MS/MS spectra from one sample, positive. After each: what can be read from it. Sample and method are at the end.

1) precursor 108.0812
41.0388 22 C3H5+
42.0335 7 C2H4N+
53.0381 2 C4H5+
65.0393 12 C5H5+
66.0462 3
67.0545 36 C5H7+
78.0316 2
80.0488 4 C5H6N+
81.0566 3
81.0693 4 C6H9+
91.0534 3 C7H7+
92.0487 5 C6H6N+
93.0556 6
108.0808 100 precursor
The ion is C7H10N+. Likely class: Pyridines and derivatives.

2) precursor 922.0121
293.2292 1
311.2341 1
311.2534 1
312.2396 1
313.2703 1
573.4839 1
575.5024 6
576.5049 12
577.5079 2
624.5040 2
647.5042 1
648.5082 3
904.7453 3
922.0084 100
No confident match or formula.

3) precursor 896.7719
261.2220 5 C18H29O+
263.2379 6
599.5016 100 C39H67O4+
600.5050 17
879.7435 25 C57H99O6+
880.7432 8
896.7658 32 precursor
Lipid: TG 54:6 (C57H98O6, [M+NH4]+).

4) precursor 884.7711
83.0843 4
259.2043 4
288.9213 3
337.2728 2 C21H37O3+
339.2852 2
343.2579 2
573.4891 2 C37H65O4+
575.4865 3
625.5090 3
826.6995 1
847.1082 2
866.8259 3
867.7355 3
884.7671 100 precursor
Lipid: TG 53:5 (C56H98O6, [M+NH4]+).

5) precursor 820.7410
95.0847 5 C7H11+
521.4557 100 C33H61O4+
522.4581 11
523.4720 17 C33H63O4+
547.4698 28 C35H63O4+
548.4747 7
549.4859 69 C35H65O4+
550.4901 13
575.5027 48 C37H67O4+
576.5054 6
603.5346 24 C39H71O4+
820.7380 23 precursor
Level 3: TG 48:2 | C51H94O6 | [M+NH4]+. Sum composition; the individual chains are not resolved.

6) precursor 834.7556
535.4697 100 C34H63O4+
536.4721 12
537.4878 19 C34H65O4+
549.4876 53 C35H65O4+
550.4855 6
561.4863 48 C36H65O4+
562.4924 10
563.5017 62 C36H67O4+
564.4999 8 C35H66NO4+
575.5005 44
576.5077 10
577.5190 7 C37H69O4+
589.5182 28 C38H69O4+
834.7524 37 precursor
Level 3: TG 49:2 | C52H96O6 | [M+NH4]+.

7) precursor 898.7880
46.0656 100
599.5009 6 C39H67O4+
600.5063 13
601.5079 18 C38H67NO4+•
881.7493 10
The ion is C57H104NO6+. Likely class: Glycerolipids.

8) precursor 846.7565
547.4730 66 C35H63O4+
548.4736 9
549.4863 8 C35H65O4+
575.5027 100 C37H67O4+
576.5079 20
601.5133 5
829.7247 6 C53H97O6+
846.7542 25 precursor
triacylglycerol; TG 50:3; C53H96O6; [M+NH4]+.

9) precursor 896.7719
599.5031 100 C39H67O4+
600.5057 13
879.7419 22 C57H99O6+
880.7454 5
896.7682 33 precursor
Level 3: TG 54:6 | C57H98O6 | [M+NH4]+.

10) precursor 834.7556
95.0855 5 C7H11+
263.2369 6 C18H31O+
535.4707 23 C34H63O4+
537.4857 100 C34H65O4+
538.4911 16
547.4717 9 C35H63O4+
549.4836 16
561.4858 82 C36H65O4+
562.4915 13
563.5009 17 C36H67O4+
575.4999 77
576.5072 6
589.5135 9
834.7508 22 precursor
Level 3: TG 49:2 | C52H96O6 | [M+NH4]+. Only the total of carbons and double bonds is known.

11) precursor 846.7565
547.4707 92 C35H63O4+
548.4739 13
549.4869 10 C35H65O4+
575.5025 100 C37H67O4+
576.5054 19
601.5178 7 C39H69O4+
603.5323 12 C39H71O4+
604.5376 4
829.7242 4 C53H97O6+
846.7511 22 precursor
Level 3: TG 50:3 | C53H96O6 | [M+NH4]+. Only the total of carbons and double bonds is known.

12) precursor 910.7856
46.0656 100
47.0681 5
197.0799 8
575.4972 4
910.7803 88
No annotation.

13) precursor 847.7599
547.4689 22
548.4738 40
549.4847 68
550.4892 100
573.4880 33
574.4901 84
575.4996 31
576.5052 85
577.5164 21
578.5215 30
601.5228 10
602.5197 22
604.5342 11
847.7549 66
Unknown.

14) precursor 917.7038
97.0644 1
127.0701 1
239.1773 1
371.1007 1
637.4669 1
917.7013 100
No annotation.

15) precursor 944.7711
81.0696 7 C6H9+
95.0859 8 C7H11+
215.1779 8
293.2283 8
311.2360 11 C22H31O+
337.2728 10 C21H37O3+
599.5018 100 C39H67O4+
600.5041 20
623.5035 8 C41H67O4+
647.5059 35
648.5034 7
876.7089 7 C56H94NO6+
927.7359 13
944.7686 75 precursor
Level 3: TG 58:10 | C61H98O6 | [M+NH4]+.

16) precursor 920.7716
67.0544 7 C5H7+
203.1780 12
269.2274 13
287.2351 20
337.2747 18
573.4901 7
599.5012 100 C39H67O4+
600.5054 16
623.5033 52 C41H67O4+
624.5007 10
625.5152 6
903.7396 29 C59H99O6+
904.7406 8
920.7648 79 precursor
Lipid: TG 56:8 (C59H98O6, [M+NH4]+). Sum composition; the individual chains are not resolved.

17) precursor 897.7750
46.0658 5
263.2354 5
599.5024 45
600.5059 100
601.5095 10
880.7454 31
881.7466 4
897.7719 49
Unassigned.

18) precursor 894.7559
81.0678 4
311.2407 19
313.2756 6
549.4869 100 C35H65O4+
550.4883 12
573.4849 5
575.4976 6
595.4711 8 C39H63O4+
621.4878 13 C41H65O4+
622.4833 6 C40H64NO4+
623.5021 10 C41H67O4+
649.5189 6 C43H69O4+
877.7238 13 C57H97O6+
894.7504 61 precursor
Level 3: TG 54:7 | C57H96O6 | [M+NH4]+.

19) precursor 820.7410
521.4558 100 C33H61O4+
522.4592 14
547.4711 33 C35H63O4+
549.4872 62 C35H65O4+
550.4900 8
575.5016 28 C37H67O4+
577.5172 9 C37H69O4+
603.5338 25 C39H71O4+
820.7357 19 precursor
Level 3: TG 48:2 | C51H94O6 | [M+NH4]+. Only the total of carbons and double bonds is known.

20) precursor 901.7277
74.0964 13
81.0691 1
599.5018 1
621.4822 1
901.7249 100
No confident match or formula.

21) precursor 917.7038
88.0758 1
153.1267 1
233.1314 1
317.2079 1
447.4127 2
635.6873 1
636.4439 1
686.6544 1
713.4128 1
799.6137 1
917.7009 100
No confident match or formula.

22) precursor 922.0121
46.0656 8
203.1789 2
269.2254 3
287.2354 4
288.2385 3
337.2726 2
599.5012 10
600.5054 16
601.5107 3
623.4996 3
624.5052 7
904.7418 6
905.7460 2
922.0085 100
Unknown.

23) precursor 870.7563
263.2368 6 C18H31O+
573.4866 100 C37H65O4+
574.4892 18
599.5023 62 C39H67O4+
600.5050 9
853.7254 22 C55H97O6+
854.7259 5
870.7516 37 precursor
triacylglycerol; TG 52:5; C55H96O6; [M+NH4]+. Sum composition; the individual chains are not resolved.

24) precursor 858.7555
83.0860 4 C6H11+
263.2388 7
337.2728 6 C21H37O3+
559.4713 10 C36H63O4+
561.4867 100 C36H65O4+
562.4875 12
563.4956 5
573.4855 11 C37H65O4+
587.4998 5
599.5032 56 C39H67O4+
600.5087 5
841.7253 22 C54H97O6+
842.7352 6
858.7518 43 precursor
Lipid: TG 51:4 (C54H96O6, [M+NH4]+). Only the total of carbons and double bonds is known.

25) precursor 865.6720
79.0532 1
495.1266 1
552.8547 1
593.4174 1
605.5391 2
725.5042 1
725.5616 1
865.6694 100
Not annotated.

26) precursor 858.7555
559.4687 6
561.4865 100 C36H65O4+
562.4896 13
585.4854 7 C38H65O4+
599.5010 55 C39H67O4+
600.5013 5
841.7245 13 C54H97O6+
842.7231 5 C53H96NO6+
858.7499 24 precursor
Level 3: TG 51:4 | C54H96O6 | [M+NH4]+.

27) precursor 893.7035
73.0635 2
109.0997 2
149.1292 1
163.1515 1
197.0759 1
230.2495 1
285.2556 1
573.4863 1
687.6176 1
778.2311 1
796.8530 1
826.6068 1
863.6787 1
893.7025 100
Not annotated.

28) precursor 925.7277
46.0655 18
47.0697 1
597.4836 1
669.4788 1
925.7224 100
No annotation.

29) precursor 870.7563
261.2206 14 C18H29O+
571.4704 61 C37H63O4+
572.4738 10
573.4868 100 C37H65O4+
574.4898 15
575.5020 60 C37H67O4+
576.5055 10
597.4841 11
599.5019 82 C39H67O4+
600.5032 14
601.5169 24 C39H69O4+
853.7253 37 C55H97O6+
854.7296 10
870.7516 77 precursor
Level 3: TG 52:5 | C55H96O6 | [M+NH4]+.

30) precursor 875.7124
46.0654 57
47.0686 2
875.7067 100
Not annotated.

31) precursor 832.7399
95.0860 8 C7H11+
263.2352 17
533.4583 20
535.4705 100 C34H63O4+
536.4756 16
547.4730 19 C35H63O4+
559.4686 26
560.4710 8
561.4874 37 C36H65O4+
573.4857 40 C37H65O4+
574.4888 8
575.5017 10 C37H67O4+
587.5051 24
832.7339 30 precursor
triacylglycerol; TG 49:3; C52H94O6; [M+NH4]+. Sum composition; the individual chains are not resolved.

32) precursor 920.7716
161.1320 4 C12H17+
203.1786 16 C15H23+
263.2341 5
269.2263 9 C20H29+
287.2360 23 C20H31O+
337.2715 16
599.5015 100 C39H67O4+
600.5058 16
601.5191 5 C39H69O4+
623.5023 53 C41H67O4+
624.5051 9
903.7405 21 C59H99O6+
904.7461 6
920.7664 76 precursor
Lipid: TG 56:8 (C59H98O6, [M+NH4]+).

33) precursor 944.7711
145.0993 6
203.1811 18
269.2242 14
287.2364 18 C20H31O+
337.2725 40 C21H37O3+
361.2726 7 C23H37O3+
599.5037 35 C39H67O4+
600.5076 8
623.5005 100 C41H67O4+
624.5052 15
647.4993 20
876.7055 11 C56H94NO6+
927.7405 16 C61H99O6+
944.7649 95 precursor
Lipid: TG 58:10 (C61H98O6, [M+NH4]+).

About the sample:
Sample origin: Homo sapiens
Acquired on: 6545 Q-TOF LC/MS
Study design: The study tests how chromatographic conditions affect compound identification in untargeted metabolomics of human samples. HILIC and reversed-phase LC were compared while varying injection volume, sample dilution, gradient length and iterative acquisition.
Dose: 30 uL injection
Project: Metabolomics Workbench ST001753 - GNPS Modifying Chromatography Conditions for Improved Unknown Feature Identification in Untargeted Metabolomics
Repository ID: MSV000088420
